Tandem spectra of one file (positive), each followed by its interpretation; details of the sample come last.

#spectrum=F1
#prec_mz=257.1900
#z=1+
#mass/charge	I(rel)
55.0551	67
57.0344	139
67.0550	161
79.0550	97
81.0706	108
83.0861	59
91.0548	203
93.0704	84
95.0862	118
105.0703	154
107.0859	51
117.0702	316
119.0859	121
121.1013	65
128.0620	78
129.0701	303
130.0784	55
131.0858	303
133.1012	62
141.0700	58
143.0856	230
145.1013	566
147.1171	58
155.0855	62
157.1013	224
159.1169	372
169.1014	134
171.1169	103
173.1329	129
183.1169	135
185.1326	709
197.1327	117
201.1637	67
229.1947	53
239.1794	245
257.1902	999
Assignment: Ion formula C18H25O+; adduct and structure open. (p = 1.00). Collision energy 27.5.
Peak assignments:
- 257.1902: precursor
- 239.1794: C18H23+ (H2O lost)
- 229.1947: C17H25+ (CO lost)
- 201.1637: C15H21+ (C3H4O lost)
- 197.1327: C15H17+ (C3H8O lost)
- 185.1326: C14H17+ (C4H8O lost)
- 183.1169: C14H15+ (C4H10O lost)
- 173.1329: C13H17+ (C5H8O lost)
- 171.1169: C13H15+ (C5H10O lost)
- 169.1014: C13H13+ (C5H12O lost)
- 159.1169: C12H15+ (C6H10O lost)
- 157.1013: C12H13+ (C6H12O lost)
- 155.0855: C12H11+ (C6H14O lost)
- 147.1171: C11H15+ (C7H10O lost)
- 145.1013: C11H13+ (C7H12O lost)
- 143.0856: C11H11+ (C7H14O lost)
- 141.0700: C11H9+ (C7H16O lost)
- 133.1012: C10H13+ (C8H12O lost)
- 131.0858: C10H11+ (C8H14O lost)
- 129.0701: C10H9+ (C8H16O lost)
- 128.0620: C10H8+•
- 121.1013: C9H13+ (C9H12O lost)
- 119.0859: C9H11+ (C9H14O lost)
- 117.0702: C9H9+ (C9H16O lost)
- 107.0859: C8H11+ (C10H14O lost)
- 105.0703: C8H9+ (C10H16O lost)
- 95.0862: C7H11+ (C11H14O lost)
- 93.0704: C7H9+ (C11H16O lost)
- 91.0548: C7H7+ (C11H18O lost)
- 83.0861: C6H11+ (C12H14O lost)
- 81.0706: C6H9+ (C12H16O lost)
- 79.0550: C6H7+ (C12H18O lost)
- 67.0550: C5H7+ (C13H18O lost)
- 57.0344: C3H5O+
- 55.0551: C4H7+

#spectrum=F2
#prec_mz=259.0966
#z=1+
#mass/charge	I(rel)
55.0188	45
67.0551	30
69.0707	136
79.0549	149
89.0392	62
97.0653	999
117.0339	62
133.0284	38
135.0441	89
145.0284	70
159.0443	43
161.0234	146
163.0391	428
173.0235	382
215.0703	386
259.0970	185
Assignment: Ion formula C15H15O4+; adduct and structure open. (p = 0.99). Collision energy 27.5.
Peak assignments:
- 259.0970: precursor
- 215.0703: C13H11O3+ (C2H4O lost)
- 163.0391: C9H7O3+ (C6H8O lost)
- 161.0234: C9H5O3+ (C6H10O lost)
- 159.0443: C10H7O2+ (C5H8O2 lost)
- 145.0284: C9H5O2+ (C6H10O2 lost)
- 135.0441: C8H7O2+ (C7H8O2 lost)
- 117.0339: C8H5O+ (C7H10O3 lost)
- 97.0653: C6H9O+ (C9H6O3 lost)
- 89.0392: C7H5+ (C8H10O4 lost)
- 79.0549: C6H7+ (C9H8O4 lost)
- 69.0707: C5H9+ (C10H6O4 lost)
- 55.0188: C3H3O+

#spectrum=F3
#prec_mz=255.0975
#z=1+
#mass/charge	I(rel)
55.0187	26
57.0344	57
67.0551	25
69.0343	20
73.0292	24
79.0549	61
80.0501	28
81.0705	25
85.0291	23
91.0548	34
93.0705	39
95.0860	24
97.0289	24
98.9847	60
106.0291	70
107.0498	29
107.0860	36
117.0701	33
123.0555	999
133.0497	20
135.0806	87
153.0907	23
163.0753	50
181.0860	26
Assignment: Ion formula C11H15N2O5+; adduct and structure open. (p = 1.00). Collision energy 27.5.
Peak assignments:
- 163.0753: C10H11O2+ (CH4N2O3 lost)
- 135.0806: C9H11O+ (C2H4N2O4 lost)
- 123.0555: C6H7N2O+ (C5H8O4 lost)
- 106.0291: C6H4NO+ (C5H11NO4 lost)
- 79.0549: C6H7+ (C5H8N2O5 lost)
- 57.0344: C3H5O+ (C8H10N2O4 lost)

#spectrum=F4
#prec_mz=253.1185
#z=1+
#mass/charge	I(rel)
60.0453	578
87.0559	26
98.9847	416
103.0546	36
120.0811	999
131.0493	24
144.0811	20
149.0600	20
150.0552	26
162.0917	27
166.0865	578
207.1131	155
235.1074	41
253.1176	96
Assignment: [M+H]+ of C12H16N2O4: Ser-phe, NC(CO)C(=O)NC(Cc1ccccc1)C(=O)O, or an isomer much like it. (p = 0.92). Collision energy 27.5.
Structure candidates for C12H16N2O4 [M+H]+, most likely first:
- Ser-phe, NC(CO)C(=O)NC(Cc1ccccc1)C(=O)O, p=92%
- something else, p=8%
Peak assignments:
- 253.1176: precursor
- 235.1074: C12H15N2O3+ (H2O lost)
- 207.1131: C11H15N2O2+ (CH2O2 lost)
- 166.0865: C9H12NO2+ (C3H5NO2 lost)
- 120.0811: C8H10N+ (C4H7NO4 lost)
- 60.0453: C2H6NO+ (C10H11NO3 lost)

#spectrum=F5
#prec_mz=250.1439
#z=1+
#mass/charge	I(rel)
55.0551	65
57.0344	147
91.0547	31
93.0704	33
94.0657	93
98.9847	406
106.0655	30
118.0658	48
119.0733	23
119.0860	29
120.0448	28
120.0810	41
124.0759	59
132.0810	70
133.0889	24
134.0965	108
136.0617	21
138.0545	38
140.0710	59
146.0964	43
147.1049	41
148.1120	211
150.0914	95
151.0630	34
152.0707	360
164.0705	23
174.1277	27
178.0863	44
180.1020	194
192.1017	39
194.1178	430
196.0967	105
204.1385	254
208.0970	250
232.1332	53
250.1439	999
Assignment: Ion formula C14H20NO3+; adduct and structure open. (p = 0.98). Collision energy 27.5.
Peak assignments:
- 250.1439: precursor
- 232.1332: C14H18NO2+ (H2O lost)
- 208.0970: C11H14NO3+ (C3H6 lost)
- 204.1385: C13H18NO+ (CH2O2 lost)
- 196.0967: C10H14NO3+ (C4H6 lost)
- 194.1178: C11H16NO2+ (C3H4O lost)
- 192.1017: C11H14NO2+ (C3H6O lost)
- 180.1020: C10H14NO2+ (C4H6O lost)
- 178.0863: C10H12NO2+ (C4H8O lost)
- 174.1277: C12H16N+ (C2H4O3 lost)
- 164.0705: C9H10NO2+ (C5H10O lost)
- 152.0707: C8H10NO2+ (C6H10O lost)
- 150.0914: C9H12NO+ (C5H8O2 lost)
- 148.1120: C10H14N+ (C4H6O3 lost)
- 146.0964: C10H12N+ (C4H8O3 lost)
- 140.0710: C7H10NO2+ (C7H10O lost)
- 138.0545: C7H8NO2+ (C7H12O lost)
- 134.0965: C9H12N+ (C5H8O3 lost)
- 132.0810: C9H10N+ (C5H10O3 lost)
- 124.0759: C7H10NO+ (C7H10O2 lost)
- 120.0810: C8H10N+ (C6H10O3 lost)
- 120.0448: C7H6NO+ (C7H14O2 lost)
- 119.0860: C9H11+ (C5H9NO3 lost)
- 118.0658: C8H8N+ (C6H12O3 lost)
- 106.0655: C7H8N+ (C7H12O3 lost)
- 94.0657: C6H8N+ (C8H12O3 lost)
- 93.0704: C7H9+ (C7H11NO3 lost)
- 91.0547: C7H7+ (C7H13NO3 lost)
- 57.0344: C3H5O+ (C11H15NO2 lost)
- 55.0551: C4H7+ (C10H13NO3 lost)

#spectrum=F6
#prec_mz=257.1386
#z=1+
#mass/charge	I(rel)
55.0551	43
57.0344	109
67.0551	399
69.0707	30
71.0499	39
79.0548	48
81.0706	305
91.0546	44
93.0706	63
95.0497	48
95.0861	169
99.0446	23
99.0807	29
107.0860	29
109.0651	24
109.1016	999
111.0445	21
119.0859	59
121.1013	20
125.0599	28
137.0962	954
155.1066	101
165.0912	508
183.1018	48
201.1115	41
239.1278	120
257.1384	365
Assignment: Ion formula C13H21O5+; adduct and structure open. (p = 0.96). Collision energy 27.5.
Peak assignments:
- 257.1384: precursor
- 239.1278: C13H19O4+ (H2O lost)
- 183.1018: C10H15O3+ (C3H6O2 lost)
- 165.0912: C10H13O2+ (C3H8O3 lost)
- 155.1066: C9H15O2+ (C4H6O3 lost)
- 137.0962: C9H13O+ (C4H8O4 lost)
- 119.0859: C9H11+ (C4H10O5 lost)
- 109.1016: C8H13+ (C5H8O5 lost)
- 95.0861: C7H11+ (C6H10O5 lost)
- 95.0497: C6H7O+ (C7H14O4 lost)
- 93.0706: C7H9+ (C6H12O5 lost)
- 91.0546: C7H7+ (C6H14O5 lost)
- 81.0706: C6H9+ (C7H12O5 lost)
- 79.0548: C6H7+ (C7H14O5 lost)
- 67.0551: C5H7+ (C8H14O5 lost)
- 57.0344: C3H5O+
- 55.0551: C4H7+

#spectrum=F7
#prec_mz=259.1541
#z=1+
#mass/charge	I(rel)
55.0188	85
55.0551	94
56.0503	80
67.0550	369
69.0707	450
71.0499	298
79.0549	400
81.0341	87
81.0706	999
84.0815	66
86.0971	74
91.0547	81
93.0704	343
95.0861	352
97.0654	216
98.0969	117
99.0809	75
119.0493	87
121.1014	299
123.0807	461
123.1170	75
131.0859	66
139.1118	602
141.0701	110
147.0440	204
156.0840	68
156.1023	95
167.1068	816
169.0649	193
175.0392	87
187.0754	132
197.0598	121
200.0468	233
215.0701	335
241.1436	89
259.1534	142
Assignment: Ion formula C13H23O5+; adduct and structure open. (p = 0.97). Collision energy 27.5.
Peak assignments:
- 259.1534: precursor
- 241.1436: C13H21O4+ (H2O lost)
- 167.1068: C10H15O2+ (C3H8O3 lost)
- 141.0701: C11H9+ (C2H14O5 lost)
- 139.1118: C9H15O+ (C4H8O4 lost)
- 131.0859: C10H11+ (C3H12O5 lost)
- 123.1170: C9H15+ (C4H8O5 lost)
- 123.0807: C8H11O+ (C5H12O4 lost)
- 121.1014: C9H13+ (C4H10O5 lost)
- 119.0493: C8H7O+ (C5H16O4 lost)
- 99.0809: C6H11O+ (C7H12O4 lost)
- 97.0654: C6H9O+ (C7H14O4 lost)
- 95.0861: C7H11+ (C6H12O5 lost)
- 93.0704: C7H9+ (C6H14O5 lost)
- 91.0547: C7H7+ (C6H16O5 lost)
- 81.0706: C6H9+ (C7H14O5 lost)
- 81.0341: C5H5O+ (C8H18O4 lost)
- 79.0549: C6H7+ (C7H16O5 lost)
- 71.0499: C4H7O+ (C9H16O4 lost)
- 69.0707: C5H9+ (C8H14O5 lost)
- 67.0550: C5H7+ (C8H16O5 lost)
- 55.0551: C4H7+
- 55.0188: C3H3O+

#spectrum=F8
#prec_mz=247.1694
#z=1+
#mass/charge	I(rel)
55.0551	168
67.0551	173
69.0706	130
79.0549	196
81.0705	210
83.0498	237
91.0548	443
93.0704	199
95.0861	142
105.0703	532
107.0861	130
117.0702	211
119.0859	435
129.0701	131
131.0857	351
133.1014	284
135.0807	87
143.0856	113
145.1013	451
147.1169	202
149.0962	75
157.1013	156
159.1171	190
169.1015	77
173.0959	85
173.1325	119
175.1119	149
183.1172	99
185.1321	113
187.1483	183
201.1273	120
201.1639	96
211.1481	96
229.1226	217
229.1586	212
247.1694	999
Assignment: Ion formula C16H23O2+; adduct and structure open. (p = 1.00). Collision energy 27.5.
Peak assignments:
- 247.1694: precursor
- 229.1586: C16H21O+ (H2O lost)
- 211.1481: C16H19+ (2 H2O lost)
- 201.1639: C15H21+ (CH2O2 lost)
- 201.1273: C14H17O+ (C2H6O lost)
- 187.1483: C14H19+ (C2H4O2 lost)
- 185.1321: C14H17+ (C2H6O2 lost)
- 183.1172: C14H15+ (C2H8O2 lost)
- 175.1119: C12H15O+ (C4H8O lost)
- 173.1325: C13H17+ (C3H6O2 lost)
- 173.0959: C12H13O+ (C4H10O lost)
- 169.1015: C13H13+ (C3H10O2 lost)
- 159.1171: C12H15+ (C4H8O2 lost)
- 157.1013: C12H13+ (C4H10O2 lost)
- 149.0962: C10H13O+ (C6H10O lost)
- 147.1169: C11H15+ (C5H8O2 lost)
- 145.1013: C11H13+ (C5H10O2 lost)
- 143.0856: C11H11+ (C5H12O2 lost)
- 135.0807: C9H11O+ (C7H12O lost)
- 133.1014: C10H13+ (C6H10O2 lost)
- 131.0857: C10H11+ (C6H12O2 lost)
- 129.0701: C10H9+ (C6H14O2 lost)
- 119.0859: C9H11+ (C7H12O2 lost)
- 117.0702: C9H9+ (C7H14O2 lost)
- 107.0861: C8H11+ (C8H12O2 lost)
- 105.0703: C8H9+ (C8H14O2 lost)
- 95.0861: C7H11+ (C9H12O2 lost)
- 93.0704: C7H9+ (C9H14O2 lost)
- 91.0548: C7H7+ (C9H16O2 lost)
- 83.0498: C5H7O+ (C11H16O lost)
- 81.0705: C6H9+ (C10H14O2 lost)
- 79.0549: C6H7+ (C10H16O2 lost)
- 69.0706: C5H9+ (C11H14O2 lost)
- 67.0551: C5H7+ (C11H16O2 lost)
- 55.0551: C4H7+ (C12H16O2 lost)

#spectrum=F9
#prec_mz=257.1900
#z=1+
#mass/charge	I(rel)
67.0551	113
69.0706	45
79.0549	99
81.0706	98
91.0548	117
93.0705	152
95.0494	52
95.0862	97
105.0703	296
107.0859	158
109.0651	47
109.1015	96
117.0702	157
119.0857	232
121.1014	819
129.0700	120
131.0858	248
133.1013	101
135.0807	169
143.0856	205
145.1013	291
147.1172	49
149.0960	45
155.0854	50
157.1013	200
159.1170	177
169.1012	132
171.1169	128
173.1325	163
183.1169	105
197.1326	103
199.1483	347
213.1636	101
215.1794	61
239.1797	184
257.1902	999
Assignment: Ion formula C18H25O+; adduct and structure open. (p = 1.00). Collision energy 27.5.
Peak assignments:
- 257.1902: precursor
- 239.1797: C18H23+ (H2O lost)
- 215.1794: C16H23+ (C2H2O lost)
- 213.1636: C16H21+ (C2H4O lost)
- 199.1483: C15H19+ (C3H6O lost)
- 197.1326: C15H17+ (C3H8O lost)
- 183.1169: C14H15+ (C4H10O lost)
- 173.1325: C13H17+ (C5H8O lost)
- 171.1169: C13H15+ (C5H10O lost)
- 169.1012: C13H13+ (C5H12O lost)
- 159.1170: C12H15+ (C6H10O lost)
- 157.1013: C12H13+ (C6H12O lost)
- 155.0854: C12H11+ (C6H14O lost)
- 149.0960: C10H13O+ (C8H12 lost)
- 147.1172: C11H15+ (C7H10O lost)
- 145.1013: C11H13+ (C7H12O lost)
- 143.0856: C11H11+ (C7H14O lost)
- 135.0807: C9H11O+ (C9H14 lost)
- 133.1013: C10H13+ (C8H12O lost)
- 131.0858: C10H11+ (C8H14O lost)
- 129.0700: C10H9+ (C8H16O lost)
- 121.1014: C9H13+ (C9H12O lost)
- 119.0857: C9H11+ (C9H14O lost)
- 117.0702: C9H9+ (C9H16O lost)
- 109.1015: C8H13+ (C10H12O lost)
- 109.0651: C7H9O+ (C11H16 lost)
- 107.0859: C8H11+ (C10H14O lost)
- 105.0703: C8H9+ (C10H16O lost)
- 95.0862: C7H11+ (C11H14O lost)
- 95.0494: C6H7O+ (C12H18 lost)
- 93.0705: C7H9+ (C11H16O lost)
- 91.0548: C7H7+ (C11H18O lost)
- 81.0706: C6H9+ (C12H16O lost)
- 79.0549: C6H7+ (C12H18O lost)
- 69.0706: C5H9+ (C13H16O lost)
- 67.0551: C5H7+ (C13H18O lost)

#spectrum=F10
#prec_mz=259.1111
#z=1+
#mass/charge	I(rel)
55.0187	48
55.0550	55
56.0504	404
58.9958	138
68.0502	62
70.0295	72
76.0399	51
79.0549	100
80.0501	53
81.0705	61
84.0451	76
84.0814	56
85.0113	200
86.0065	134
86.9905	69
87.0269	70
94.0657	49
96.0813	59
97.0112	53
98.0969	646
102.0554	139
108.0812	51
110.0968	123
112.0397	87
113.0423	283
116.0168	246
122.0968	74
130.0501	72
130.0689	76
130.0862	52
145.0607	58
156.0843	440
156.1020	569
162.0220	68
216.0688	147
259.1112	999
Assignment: Ion C11H19N2O3S+, likely [M+H]+ of C11H18N2O3S; structure open. Class: Carboxylic acids and derivatives. (p = 0.91). Collision energy 27.5.
Peak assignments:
- 259.1112: precursor
- 216.0688: C9H14NO3S+ (C2H5N lost)
- 162.0220: C5H8NO3S+ (C6H11N lost)
- 156.1020: C8H14NO2+ (C3H5NOS lost)
- 156.0843: C8H14NS+ (C3H5NO3 lost)
- 145.0607: C5H9N2O3+ (C6H10S lost)
- 130.0862: C6H12NO2+ (C5H7NOS lost)
- 130.0689: C6H12NS+ (C5H7NO3 lost)
- 130.0501: C5H8NO3+ (C6H11NS lost)
- 122.0968: C8H12N+ (C3H7NO3S lost)
- 116.0168: C4H6NOS+ (C7H13NO2 lost)
- 113.0423: C6H9S+ (C5H10N2O3 lost)
- 112.0397: C5H6NO2+ (C6H13NOS lost)
- 110.0968: C7H12N+ (C4H7NO3S lost)
- 108.0812: C7H10N+ (C4H9NO3S lost)
- 102.0554: C4H8NO2+ (C7H11NOS lost)
- 98.0969: C6H12N+ (C5H7NO3S lost)
- 97.0112: C5H5S+ (C6H14N2O3 lost)
- 96.0813: C6H10N+ (C5H9NO3S lost)
- 94.0657: C6H8N+ (C5H11NO3S lost)
- 87.0269: C4H7S+ (C7H12N2O3 lost)
- 86.9905: C3H3OS+ (C8H16N2O2 lost)
- 86.0065: C3H4NS+ (C8H15NO3 lost)
- 85.0113: C4H5S+ (C7H14N2O3 lost)
- 84.0814: C5H10N+ (C6H9NO3S lost)
- 84.0451: C4H6NO+ (C7H13NO2S lost)
- 81.0705: C6H9+ (C5H10N2O3S lost)
- 80.0501: C5H6N+ (C6H13NO3S lost)
- 79.0549: C6H7+ (C5H12N2O3S lost)
- 76.0399: C2H6NO2+ (C9H13NOS lost)
- 70.0295: C3H4NO+ (C8H15NO2S lost)
- 68.0502: C4H6N+ (C7H13NO3S lost)
- 58.9958: C2H3S+
- 56.0504: C3H6N+
- 55.0550: C4H7+
- 55.0187: C3H3O+

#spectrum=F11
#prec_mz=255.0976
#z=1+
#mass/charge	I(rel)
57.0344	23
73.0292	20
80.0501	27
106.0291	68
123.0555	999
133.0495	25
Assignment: Nicotinamide riboside, C11H15N2O5, [M]+, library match (level 2). SMILES c1ccc(C(N)=O)c[n+]1C1OC(CO)C(O)C1O. Collision energy 27.5.
Peak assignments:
- 133.0495: C5H9O4+ (*C1OC(CO)C(O)C1O)
- 123.0555: C6H7N2O+ (C5H8O4 lost)
- 106.0291: C6H4NO+ (C5H11NO4 lost)
- 73.0292: C3H5O2+ (C8H10N2O3 lost)
- 57.0344: C3H5O+ (C8H10N2O4 lost)

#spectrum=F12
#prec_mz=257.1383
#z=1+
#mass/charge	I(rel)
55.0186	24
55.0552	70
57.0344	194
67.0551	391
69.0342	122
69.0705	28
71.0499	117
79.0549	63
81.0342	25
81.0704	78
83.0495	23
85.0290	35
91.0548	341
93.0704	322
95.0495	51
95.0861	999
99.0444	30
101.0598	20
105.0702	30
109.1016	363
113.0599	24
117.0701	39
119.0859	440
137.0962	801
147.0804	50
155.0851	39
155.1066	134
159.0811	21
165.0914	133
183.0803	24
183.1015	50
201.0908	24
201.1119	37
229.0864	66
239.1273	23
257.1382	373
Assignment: Ion C13H21O5+, likely [M+H]+ of C13H20O5; structure open. (p = 0.74). Collision energy 27.5.
Peak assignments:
- 257.1382: precursor
- 183.1015: C10H15O3+ (C3H6O2 lost)
- 165.0914: C10H13O2+ (C3H8O3 lost)
- 155.1066: C9H15O2+ (C4H6O3 lost)
- 147.0804: C10H11O+ (C3H10O4 lost)
- 137.0962: C9H13O+ (C4H8O4 lost)
- 119.0859: C9H11+ (C4H10O5 lost)
- 109.1016: C8H13+ (C5H8O5 lost)
- 95.0861: C7H11+ (C6H10O5 lost)
- 95.0495: C6H7O+ (C7H14O4 lost)
- 93.0704: C7H9+ (C6H12O5 lost)
- 91.0548: C7H7+ (C6H14O5 lost)
- 81.0704: C6H9+ (C7H12O5 lost)
- 79.0549: C6H7+ (C7H14O5 lost)
- 71.0499: C4H7O+ (C9H14O4 lost)
- 69.0342: C4H5O+ (C9H16O4 lost)
- 67.0551: C5H7+ (C8H14O5 lost)
- 57.0344: C3H5O+
- 55.0552: C4H7+

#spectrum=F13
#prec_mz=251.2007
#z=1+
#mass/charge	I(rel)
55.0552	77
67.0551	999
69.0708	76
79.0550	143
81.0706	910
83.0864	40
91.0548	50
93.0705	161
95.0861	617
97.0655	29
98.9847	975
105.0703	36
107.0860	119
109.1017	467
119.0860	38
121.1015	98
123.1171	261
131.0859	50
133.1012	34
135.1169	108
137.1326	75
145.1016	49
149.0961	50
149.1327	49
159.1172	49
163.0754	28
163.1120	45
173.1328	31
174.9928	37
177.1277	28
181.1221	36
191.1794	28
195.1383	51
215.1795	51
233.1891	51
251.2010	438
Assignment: Ion formula C16H27O2+; adduct and structure open. (p = 1.00). Collision energy 27.5.
Peak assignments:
- 251.2010: precursor
- 215.1795: C16H23+ (2 H2O lost)
- 195.1383: C12H19O2+ (C4H8 lost)
- 163.1120: C11H15O+ (C5H12O lost)
- 149.1327: C11H17+ (C5H10O2 lost)
- 149.0961: C10H13O+ (C6H14O lost)
- 137.1326: C10H17+ (C6H10O2 lost)
- 135.1169: C10H15+ (C6H12O2 lost)
- 131.0859: C10H11+ (C6H16O2 lost)
- 123.1171: C9H15+ (C7H12O2 lost)
- 121.1015: C9H13+ (C7H14O2 lost)
- 109.1017: C8H13+ (C8H14O2 lost)
- 107.0860: C8H11+ (C8H16O2 lost)
- 95.0861: C7H11+ (C9H16O2 lost)
- 93.0705: C7H9+ (C9H18O2 lost)
- 91.0548: C7H7+ (C9H20O2 lost)
- 83.0864: C6H11+ (C10H16O2 lost)
- 81.0706: C6H9+ (C10H18O2 lost)
- 79.0550: C6H7+ (C10H20O2 lost)
- 69.0708: C5H9+ (C11H18O2 lost)
- 67.0551: C5H7+ (C11H20O2 lost)
- 55.0552: C4H7+ (C12H20O2 lost)

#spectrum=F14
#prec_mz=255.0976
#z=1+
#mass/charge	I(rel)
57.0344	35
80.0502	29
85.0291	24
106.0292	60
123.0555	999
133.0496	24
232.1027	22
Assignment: Nicotinamide riboside, C11H15N2O5, [M]+, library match (level 2). SMILES NC(=O)c1ccc[n+](C2OC(CO)C(O)C2O)c1. Collision energy 27.5.
Peak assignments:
- 133.0496: C5H9O4+ (*C1OC(CO)C(O)C1O)
- 123.0555: C6H7N2O+ (C5H8O4 lost)
- 106.0292: C6H4NO+ (C5H11NO4 lost)
- 85.0291: C4H5O2+ (C7H10N2O3 lost)
- 57.0344: C3H5O+ (C8H10N2O4 lost)

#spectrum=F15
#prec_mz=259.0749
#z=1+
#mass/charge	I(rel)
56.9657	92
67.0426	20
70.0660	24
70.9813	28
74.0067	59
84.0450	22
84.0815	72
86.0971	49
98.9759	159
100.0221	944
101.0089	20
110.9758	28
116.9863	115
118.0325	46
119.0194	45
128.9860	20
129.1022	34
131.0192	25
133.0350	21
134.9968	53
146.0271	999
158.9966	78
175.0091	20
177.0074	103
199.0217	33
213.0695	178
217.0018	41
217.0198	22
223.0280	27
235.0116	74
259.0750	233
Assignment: Ion formula C10H15N2O4S+; adduct and structure open. (p = 0.99). Collision energy 27.5.
Peak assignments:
- 259.0750: precursor
- 213.0695: C9H13N2O2S+ (CH2O2 lost)
- 146.0271: C5H8NO2S+ (C5H7NO2 lost)
- 118.0325: C4H8NOS+ (C6H7NO3 lost)
- 100.0221: C4H6NS+ (C6H9NO4 lost)
- 98.9759: H3O4S+ (C10H12N2 lost)
- 86.0971: C5H12N+ (C5H3NO4S lost)
- 84.0815: C5H10N+ (C5H5NO4S lost)
- 74.0067: C2H4NS+ (C8H11NO4 lost)

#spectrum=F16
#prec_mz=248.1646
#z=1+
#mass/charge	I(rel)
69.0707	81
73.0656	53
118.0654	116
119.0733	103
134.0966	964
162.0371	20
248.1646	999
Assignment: Ion formula C15H22NO2+; adduct and structure open. (p = 0.96). Collision energy 27.5.
Peak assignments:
- 248.1646: precursor
- 134.0966: C9H12N+ (C6H10O2 lost)
- 119.0733: C8H9N+•
- 118.0654: C8H8N+ (C7H14O2 lost)
- 73.0656: C4H9O+ (C11H13NO lost)
- 69.0707: C5H9+ (C10H13NO2 lost)

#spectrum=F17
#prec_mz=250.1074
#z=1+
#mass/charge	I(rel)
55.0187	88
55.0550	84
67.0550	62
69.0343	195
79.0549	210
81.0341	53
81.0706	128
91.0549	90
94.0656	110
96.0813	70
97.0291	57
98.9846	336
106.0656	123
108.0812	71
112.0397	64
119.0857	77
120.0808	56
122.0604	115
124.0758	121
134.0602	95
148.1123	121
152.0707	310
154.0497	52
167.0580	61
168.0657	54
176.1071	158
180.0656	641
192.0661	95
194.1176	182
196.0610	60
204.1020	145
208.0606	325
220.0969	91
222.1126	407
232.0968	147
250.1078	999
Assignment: Ion formula C13H16NO4+; adduct and structure open. (p = 0.96). Collision energy 27.5.
Peak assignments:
- 250.1078: precursor
- 232.0968: C13H14NO3+ (H2O lost)
- 222.1126: C12H16NO3+ (CO lost)
- 220.0969: C12H14NO3+ (CH2O lost)
- 208.0606: C10H10NO4+ (C3H6 lost)
- 204.1020: C12H14NO2+ (CH2O2 lost)
- 196.0610: C9H10NO4+ (C4H6 lost)
- 194.1176: C11H16NO2+ (C2O2 lost)
- 192.0661: C10H10NO3+ (C3H6O lost)
- 180.0656: C9H10NO3+ (C4H6O lost)
- 176.1071: C11H14NO+ (C2H2O3 lost)
- 168.0657: C8H10NO3+ (C5H6O lost)
- 154.0497: C7H8NO3+ (C6H8O lost)
- 152.0707: C8H10NO2+ (C5H6O2 lost)
- 148.1123: C10H14N+ (C3H2O4 lost)
- 134.0602: C8H8NO+ (C5H8O3 lost)
- 124.0758: C7H10NO+ (C6H6O3 lost)
- 122.0604: C7H8NO+ (C6H8O3 lost)
- 120.0808: C8H10N+ (C5H6O4 lost)
- 119.0857: C9H11+ (C4H5NO4 lost)
- 112.0397: C5H6NO2+ (C8H10O2 lost)
- 108.0812: C7H10N+ (C6H6O4 lost)
- 106.0656: C7H8N+ (C6H8O4 lost)
- 97.0291: C5H5O2+ (C8H11NO2 lost)
- 96.0813: C6H10N+ (C7H6O4 lost)
- 94.0656: C6H8N+ (C7H8O4 lost)
- 91.0549: C7H7+ (C6H9NO4 lost)
- 81.0706: C6H9+ (C7H7NO4 lost)
- 81.0341: C5H5O+ (C8H11NO3 lost)
- 79.0549: C6H7+ (C7H9NO4 lost)
- 69.0343: C4H5O+ (C9H11NO3 lost)
- 67.0550: C5H7+ (C8H9NO4 lost)
- 55.0550: C4H7+ (C9H9NO4 lost)
- 55.0187: C3H3O+ (C10H13NO3 lost)

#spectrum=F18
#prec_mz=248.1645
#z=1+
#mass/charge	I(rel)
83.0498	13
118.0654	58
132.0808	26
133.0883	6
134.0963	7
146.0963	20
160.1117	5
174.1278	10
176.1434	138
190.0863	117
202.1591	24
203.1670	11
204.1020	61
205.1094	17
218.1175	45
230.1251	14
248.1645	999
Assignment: Ion C15H22NO2+, likely [M+H]+ of C15H21NO2; structure open. (p = 0.94). Collision energy 27.5.
Peak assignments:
- 248.1645: precursor
- 218.1175: C13H16NO2+ (C2H6 lost)
- 205.1094: C12H15NO2+•
- 204.1020: C12H14NO2+ (C3H8 lost)
- 202.1591: C14H20N+ (CH2O2 lost)
- 190.0863: C11H12NO2+ (C4H10 lost)
- 176.1434: C12H18N+ (C3H4O2 lost)
- 174.1278: C12H16N+ (C3H6O2 lost)
- 146.0963: C10H12N+ (C5H10O2 lost)
- 134.0963: C9H12N+ (C6H10O2 lost)
- 132.0808: C9H10N+ (C6H12O2 lost)
- 118.0654: C8H8N+ (C7H14O2 lost)
- 83.0498: C5H7O+ (C10H15NO lost)

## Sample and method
Study organism: Raphanus sativus
Instrument: Q Exactive
Study: Reference metabolome of Raphanus sativus, several tissues, redundant spectra removed
